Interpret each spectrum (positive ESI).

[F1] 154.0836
- STRONG, > 30 %: 154.0837 [C6H13NNaO2+ (precursor)]
- MEDIUM, 5–30 %: 67.0157 [C2H4NaO+ (C4H9NO lost)] 95.0102 [C3H4NaO2+ (C3H9N lost)] 95.0603 137.0708
- WEAK, ≤ 5 %: 109.0757 136.0503
Result: C6H13NNaO2+; most likely C6H13NO2 as [M+Na]+. No structure assigned. Another ion of the same compound would help confirm this. Confidence 0.91. Eluted at 0.3 min.

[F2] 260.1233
- STRONG, > 30 %: 260.1238 [C10H18N3O5+ (precursor)]
- MEDIUM, 5–30 %: 84.0808 [C5H10N+] 86.0964 [C5H12N+] 126.0912 [C7H12NO+] 146.0923 [C5H12N3O2+] 200.1030 [C8H14N3O3+ (C2H4O2 lost)] 242.1150
- WEAK, ≤ 5 %: 56.9652 84.9597 86.0601 [C4H8NO+] 87.0441 [C4H7O2+] 130.0861 [C6H12NO2+] 214.1438 255.0206
Result: The ion is C10H18N3O5+. Confidence 0.99. Eluted at 0.4 min.

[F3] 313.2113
- STRONG, > 30 %: 142.1227 [C8H16NO+] 188.1281 [C9H18NO3+] 196.1332 [C11H18NO2+]
- MEDIUM, 5–30 %: 55.0547 [C4H7+] 83.0856 [C6H11+] 84.9597 89.0596 126.0913 [C7H12NO+] 178.1227 [C11H16NO+] 180.1387 [C11H18NO+] 248.9001 266.9115 267.2064 [C15H27N2O2+ (CH2O2 lost)] 313.2102 [C16H29N2O4+ (precursor)]
Result: Tentative composition C16H29N2O4+. Confidence 0.78. Eluted at 2.2 min.

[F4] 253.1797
- STRONG, > 30 %: 81.0700 [C6H9+] 95.0855 [C7H11+] 107.0855 [C8H11+] 109.1011 [C8H13+] 119.0855 [C9H11+] 175.1482 [C13H19+ (C2H6O3 lost)] 191.1429 [C13H19O+ (C2H6O2 lost)] 223.1694 [C14H23O2+ (CH2O lost)] 234.9516 235.1691 [C15H23O2+ (H2O lost)]
- MEDIUM, 5–30 %: 133.1011 173.1325 [C13H17+ (C2H8O3 lost)] 203.0226 217.1586 [C15H21O+ (2 H2O lost)]
Result: C15H25O3+; most likely C15H24O3 as [M+H]+. No structure assigned. Confidence 0.86. Eluted at 2.5 min.

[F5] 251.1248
- STRONG, > 30 %: 193.0836 [C9H14NaO3+ (C3H6O lost)] 251.1252 [C12H20NaO4+ (precursor)]
- MEDIUM, 5–30 %: 56.9653 81.0698 [C6H9+] 84.9598 102.9702 131.0855 [C10H11+] 200.0598 201.0075 210.9852 232.9280 233.1146 [C12H18NaO3+ (H2O lost)]
- WEAK, ≤ 5 %: 87.0441 [C4H7O2+] 126.0911
Result: C12H20NaO4+; most likely C12H20O4 as [M+Na]+. No structure assigned. Confidence 0.93. Eluted at 2.7 min.

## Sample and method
Sample origin: Homo sapiens
Mass spectrometer: Q Exactive
Study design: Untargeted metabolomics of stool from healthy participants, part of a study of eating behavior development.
Method: C18 RP-UHPLC, Q Exactive, positive mode
Material: stool
Clinical group: healthy
Extract: ethanol-water (9:1)
Dataset: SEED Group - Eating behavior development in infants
